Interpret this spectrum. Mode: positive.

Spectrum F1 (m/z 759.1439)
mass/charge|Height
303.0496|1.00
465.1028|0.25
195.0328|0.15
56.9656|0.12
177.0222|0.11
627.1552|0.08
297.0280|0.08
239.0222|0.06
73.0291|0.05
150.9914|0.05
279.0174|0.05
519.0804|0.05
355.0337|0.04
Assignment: Unknown. Collision energy 27.5.

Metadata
Study organism: Cheniella glauca
Instrument: Q Exactive
Data set: Reference metabolome of Cheniella glauca, several tissues, redundant spectra removed
